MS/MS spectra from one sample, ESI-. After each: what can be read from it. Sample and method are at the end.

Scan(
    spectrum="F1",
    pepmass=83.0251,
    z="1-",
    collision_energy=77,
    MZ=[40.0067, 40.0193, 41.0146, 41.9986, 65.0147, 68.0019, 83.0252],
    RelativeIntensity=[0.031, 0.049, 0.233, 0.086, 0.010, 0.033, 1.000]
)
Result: Ion formula C3H3N2O-; adduct and structure open. Confidence 1.00. Retention time: 0.0 min.
Peaks: 40.0193: C2H2N- (HNCO lost) | 41.9986: CNO- (C2H3N lost) | 65.0147: C3HN2- (H2O lost) | 68.0019: C2N2O-• | 83.0252: precursor

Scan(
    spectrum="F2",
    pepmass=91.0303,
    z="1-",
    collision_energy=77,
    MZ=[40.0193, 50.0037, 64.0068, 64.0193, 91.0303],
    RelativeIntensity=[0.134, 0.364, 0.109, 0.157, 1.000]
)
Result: Ion formula C5H3N2-; adduct and structure open. Confidence 1.00. Retention time: 0.0 min.
Peaks: 50.0037: C3N- (C2H3N lost) | 64.0068: C3N2-• | 64.0193: C4H2N- (HCN lost) | 91.0303: precursor

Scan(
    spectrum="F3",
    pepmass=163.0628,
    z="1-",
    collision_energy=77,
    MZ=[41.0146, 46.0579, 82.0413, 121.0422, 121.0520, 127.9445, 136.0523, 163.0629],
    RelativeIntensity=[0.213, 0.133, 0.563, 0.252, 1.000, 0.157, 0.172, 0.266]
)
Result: Ion formula C7H7N4O-; adduct and structure open. Confidence 1.00. Retention time: 0.1 min.
Peaks: 82.0413: C3H4N3- (C4H3NO lost) | 121.0520: C5H5N4- (C2H2O lost) | 136.0523: C6H6N3O- (HCN lost) | 163.0629: precursor

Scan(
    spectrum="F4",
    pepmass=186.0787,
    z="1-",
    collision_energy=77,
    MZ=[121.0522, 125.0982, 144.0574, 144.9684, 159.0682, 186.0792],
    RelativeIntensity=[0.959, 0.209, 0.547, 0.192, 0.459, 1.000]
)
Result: Ion formula C9H8N5-; adduct and structure open. Confidence 0.99. Retention time: 0.1 min.
Peaks: 121.0522: C5H5N4- (C4H3N lost) | 144.0574: C8H6N3- (CH2N2 lost) | 159.0682: C8H7N4- (HCN lost) | 186.0792: precursor

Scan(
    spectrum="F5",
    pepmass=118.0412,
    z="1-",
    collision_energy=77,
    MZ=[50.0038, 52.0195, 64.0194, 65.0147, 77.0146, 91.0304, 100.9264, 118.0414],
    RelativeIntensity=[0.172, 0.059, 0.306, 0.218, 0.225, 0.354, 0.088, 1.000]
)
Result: Ion formula C6H4N3-; adduct and structure open. Confidence 1.00. Retention time: 0.1 min.
Peaks: 50.0038: C3N- (C3H4N2 lost) | 52.0195: C3H2N- (C3H2N2 lost) | 64.0194: C4H2N- (C2H2N2 lost) | 65.0147: C3HN2- (C3H3N lost) | 77.0146: C4HN2- (C2H3N lost) | 91.0304: C5H3N2- (HCN lost) | 118.0414: precursor

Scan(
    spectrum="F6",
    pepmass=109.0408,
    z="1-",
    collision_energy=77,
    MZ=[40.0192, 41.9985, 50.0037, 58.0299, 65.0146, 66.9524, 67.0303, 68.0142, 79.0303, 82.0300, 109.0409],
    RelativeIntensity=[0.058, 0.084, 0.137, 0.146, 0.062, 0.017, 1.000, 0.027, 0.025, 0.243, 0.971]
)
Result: Ion C5H5N2O-, likely [M-H]- of C5H6N2O; structure open. Confidence 0.99. Retention time: 0.1 min.
Peaks: 40.0192: C2H2N- (C3H3NO lost) | 41.9985: CNO- (C4H5N lost) | 50.0037: C3N- (C2H5NO lost) | 65.0146: C3HN2- (C2H4O lost) | 67.0303: C3H3N2- (C2H2O lost) | 82.0300: C4H4NO- (HCN lost) | 109.0409: precursor
Candidates for C5H6N2O [M-H]-, with the chance of each: 0.31 N-[(Z)-2-cyanoethenyl]acetamide, CC(=O)NC=CC#N | 0.08 N-(1-cyanoethenyl)acetamide, C=C(C#N)NC(C)=O | 0.61 other

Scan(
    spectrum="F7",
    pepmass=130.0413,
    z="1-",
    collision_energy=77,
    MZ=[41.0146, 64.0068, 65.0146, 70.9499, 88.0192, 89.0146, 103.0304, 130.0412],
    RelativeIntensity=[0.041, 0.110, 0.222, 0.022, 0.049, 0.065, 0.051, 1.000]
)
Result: Ion formula C7H4N3-; adduct and structure open. Confidence 1.00. Retention time: 0.1 min.
Peaks: 64.0068: C3N2-• | 65.0146: C3HN2- (C4H3N lost) | 130.0412: precursor

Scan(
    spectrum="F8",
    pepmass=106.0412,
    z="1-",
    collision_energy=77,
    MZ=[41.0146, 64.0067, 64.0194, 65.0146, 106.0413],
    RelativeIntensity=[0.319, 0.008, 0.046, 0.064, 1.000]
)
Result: Ion C5H4N3-, likely [M-H]- of C5H5N3; structure open. Confidence 0.90. Retention time: 0.2 min.
Peaks: 64.0194: C4H2N- (CH2N2 lost) | 65.0146: C3HN2- (C2H3N lost) | 106.0413: precursor
Candidates for C5H5N3 [M-H]-, with the chance of each: 0.06 5-ethynyl-1H-imidazol-2-amine, C#Cc1cnc(N)[nH]1 | 0.04 CC(CC#N)=NC#N (in silico) | 0.90 other

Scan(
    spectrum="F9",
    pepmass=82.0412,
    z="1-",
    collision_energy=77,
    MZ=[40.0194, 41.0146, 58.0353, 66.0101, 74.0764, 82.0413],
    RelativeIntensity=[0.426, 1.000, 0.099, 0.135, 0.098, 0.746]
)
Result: Ion formula C3H4N3-; adduct and structure open. Confidence 1.00. Retention time: 0.2 min.
Peaks: 40.0194: C2H2N- (CH2N2 lost) | 82.0413: precursor

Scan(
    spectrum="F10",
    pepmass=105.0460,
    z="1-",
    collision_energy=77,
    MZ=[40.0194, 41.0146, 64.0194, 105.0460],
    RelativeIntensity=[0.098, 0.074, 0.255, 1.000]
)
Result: Ion formula C6H5N2-; adduct and structure open. Confidence 0.98. Retention time: 0.2 min.
Peaks: 40.0194: C2H2N- (C4H3N lost) | 64.0194: C4H2N- (C2H3N lost) | 105.0460: precursor

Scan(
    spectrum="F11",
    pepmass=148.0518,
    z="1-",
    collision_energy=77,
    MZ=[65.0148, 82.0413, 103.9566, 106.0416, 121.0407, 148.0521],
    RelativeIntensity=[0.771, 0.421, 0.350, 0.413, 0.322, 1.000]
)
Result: Ion C7H6N3O-, likely [M-H]- of C7H7N3O; structure open. Confidence 0.92. Retention time: 0.2 min.
Peaks: 65.0148: C3HN2- (C4H5NO lost) | 82.0413: C3H4N3- (C4H2O lost) | 106.0416: C5H4N3- (C2H2O lost) | 121.0407: C6H5N2O- (HCN lost) | 148.0521: precursor
Candidates for C7H7N3O [M-H]-, with the chance of each: 0.09 5-methyl-1H-pyrazolo[1,5-a]pyrimidin-7-one, Cc1cc(=O)n2[nH]ccc2n1 | 0.03 4-amino-6-methyl-2-oxo-1H-pyridine-3-carbonitrile, Cc1cc(N)c(C#N)c(=O)[nH]1 | 0.88 other

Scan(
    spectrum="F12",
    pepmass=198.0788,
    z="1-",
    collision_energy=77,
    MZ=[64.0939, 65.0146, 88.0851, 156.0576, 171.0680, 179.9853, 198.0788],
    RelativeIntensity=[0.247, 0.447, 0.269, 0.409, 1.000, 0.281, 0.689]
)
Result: Ion C10H8N5-, likely [M-H]- of C10H9N5; structure open. Confidence 0.93. Retention time: 0.2 min.
Peaks: 65.0146: C3HN2- | 156.0576: C9H6N3- (CH2N2 lost) | 171.0680: C9H7N4- (HCN lost) | 198.0788: precursor

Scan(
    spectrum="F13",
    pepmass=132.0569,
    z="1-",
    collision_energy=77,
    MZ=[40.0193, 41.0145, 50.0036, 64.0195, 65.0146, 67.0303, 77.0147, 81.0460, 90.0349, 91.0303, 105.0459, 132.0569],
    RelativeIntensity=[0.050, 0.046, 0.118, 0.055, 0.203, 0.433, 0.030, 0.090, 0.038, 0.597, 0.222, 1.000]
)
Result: Ion formula C7H6N3-; adduct and structure open. Confidence 1.00. Retention time: 0.3 min.
Peaks: 40.0193: C2H2N- (C5H4N2 lost) | 50.0036: C3N- (C4H6N2 lost) | 64.0195: C4H2N- (C3H4N2 lost) | 65.0146: C3HN2- (C4H5N lost) | 67.0303: C3H3N2- (C4H3N lost) | 77.0147: C4HN2- (C3H5N lost) | 90.0349: C6H4N- (CH2N2 lost) | 91.0303: C5H3N2- (C2H3N lost) | 105.0459: C6H5N2- (HCN lost) | 132.0569: precursor

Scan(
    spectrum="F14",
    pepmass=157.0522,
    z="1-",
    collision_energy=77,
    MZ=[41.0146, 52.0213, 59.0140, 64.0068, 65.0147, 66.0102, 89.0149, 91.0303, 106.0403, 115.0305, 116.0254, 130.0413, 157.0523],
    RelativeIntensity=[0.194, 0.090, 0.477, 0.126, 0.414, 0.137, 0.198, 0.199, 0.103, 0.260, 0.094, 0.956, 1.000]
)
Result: Ion C8H5N4-, likely [M-H]- of C8H6N4; structure open. Confidence 0.96. Retention time: 0.3 min.
Peaks: 64.0068: C3N2-• | 65.0147: C3HN2- (C5H4N2 lost) | 91.0303: C5H3N2- (C3H2N2 lost) | 130.0413: C7H4N3- (HCN lost) | 157.0523: precursor
Candidates for C8H6N4 [M-H]-, with the chance of each: 0.26 [3-(cyanoamino)phenyl]cyanamide, N#CNc1cccc(NC#N)c1 | 0.11 1H-benzimidazol-2-ylcyanamide, N#CNc1nc2ccccc2[nH]1 | 0.04 2-amino-3H-benzimidazole-5-carbonitrile, N#Cc1ccc2nc(N)[nH]c2c1 | 0.04 [2-(cyanoamino)phenyl]cyanamide, N#CNc1ccccc1NC#N | 0.55 other

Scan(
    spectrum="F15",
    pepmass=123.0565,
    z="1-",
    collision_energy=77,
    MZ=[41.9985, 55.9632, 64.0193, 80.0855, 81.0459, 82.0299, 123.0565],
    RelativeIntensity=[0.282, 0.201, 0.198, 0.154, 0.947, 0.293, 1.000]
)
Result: Ion C6H7N2O-, likely [M-H]- of C6H8N2O; structure open. Confidence 0.97. Retention time: 0.4 min.
Peaks: 41.9985: CNO- (C5H7N lost) | 64.0193: C4H2N- (C2H5NO lost) | 81.0459: C4H5N2- (C2H2O lost) | 82.0299: C4H4NO- (C2H3N lost) | 123.0565: precursor
Candidates for C6H8N2O [M-H]-, with the chance of each: 0.14 2-methyl-4-methylidene-1H-pyrimidin-6-one, C=C1CC(=O)NC(C)=N1 | 0.86 other

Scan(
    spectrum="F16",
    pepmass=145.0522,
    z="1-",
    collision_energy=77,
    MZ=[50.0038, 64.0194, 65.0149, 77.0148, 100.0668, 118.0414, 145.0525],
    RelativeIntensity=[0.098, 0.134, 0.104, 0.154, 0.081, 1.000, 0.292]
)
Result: Ion C7H5N4-, likely [M-H]- of C7H6N4; structure open. Confidence 0.99. Retention time: 0.4 min.
Peaks: 50.0038: C3N- (C4H5N3 lost) | 64.0194: C4H2N- (C3H3N3 lost) | 65.0149: C3HN2- (C4H4N2 lost) | 77.0148: C4HN2- (C3H4N2 lost) | 118.0414: C6H4N3- (HCN lost) | 145.0525: precursor

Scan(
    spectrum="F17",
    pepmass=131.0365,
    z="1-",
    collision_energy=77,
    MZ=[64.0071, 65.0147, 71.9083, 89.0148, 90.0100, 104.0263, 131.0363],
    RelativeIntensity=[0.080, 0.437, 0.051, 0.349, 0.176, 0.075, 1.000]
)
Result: Ion formula C6H3N4-; adduct and structure open. Confidence 1.00. Retention time: 0.5 min.
Peaks: 64.0071: C3N2-• | 65.0147: C3HN2- (C3H2N2 lost) | 90.0100: C4N3- (C2H3N lost) | 131.0363: precursor

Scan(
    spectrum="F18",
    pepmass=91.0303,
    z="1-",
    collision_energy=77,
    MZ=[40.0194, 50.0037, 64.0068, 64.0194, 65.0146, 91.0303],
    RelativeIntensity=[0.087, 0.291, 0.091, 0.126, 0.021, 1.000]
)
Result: Ion formula C5H3N2-; adduct and structure open. Confidence 1.00. Retention time: 0.6 min.
Peaks: 50.0037: C3N- (C2H3N lost) | 64.0068: C3N2-• | 64.0194: C4H2N- (HCN lost) | 65.0146: C3HN2- (C2H2 lost) | 91.0303: precursor

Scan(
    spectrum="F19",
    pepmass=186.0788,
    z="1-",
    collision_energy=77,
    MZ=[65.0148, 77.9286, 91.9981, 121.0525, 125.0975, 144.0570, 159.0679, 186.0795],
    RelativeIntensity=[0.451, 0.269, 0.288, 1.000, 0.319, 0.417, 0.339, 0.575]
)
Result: Ion C9H8N5-, likely [M-H]- of C9H9N5; structure open. Confidence 0.92. Retention time: 0.6 min.
Peaks: 65.0148: C3HN2- | 121.0525: C5H5N4- (C4H3N lost) | 144.0570: C8H6N3- (CH2N2 lost) | 159.0679: C8H7N4- (HCN lost) | 186.0795: precursor

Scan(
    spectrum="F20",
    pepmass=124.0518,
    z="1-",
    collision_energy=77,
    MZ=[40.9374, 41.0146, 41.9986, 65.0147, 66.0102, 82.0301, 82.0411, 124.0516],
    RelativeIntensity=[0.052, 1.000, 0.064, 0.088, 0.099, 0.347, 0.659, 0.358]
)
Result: Ion formula C5H6N3O-; adduct and structure open. Confidence 1.00. Retention time: 0.6 min.
Peaks: 41.9986: CNO- (C4H6N2 lost) | 65.0147: C3HN2- (C2H5NO lost) | 82.0301: C4H4NO- (CH2N2 lost) | 82.0411: C3H4N3- (C2H2O lost) | 124.0516: precursor

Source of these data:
Organism or sample type: Escherichia coli
Instrument: Thermo Orbitrap Exploris 240
Material: bacterial cell pellet
Time: 4 h
Dose: 4x MIC
Strain: clinical isolate
Study: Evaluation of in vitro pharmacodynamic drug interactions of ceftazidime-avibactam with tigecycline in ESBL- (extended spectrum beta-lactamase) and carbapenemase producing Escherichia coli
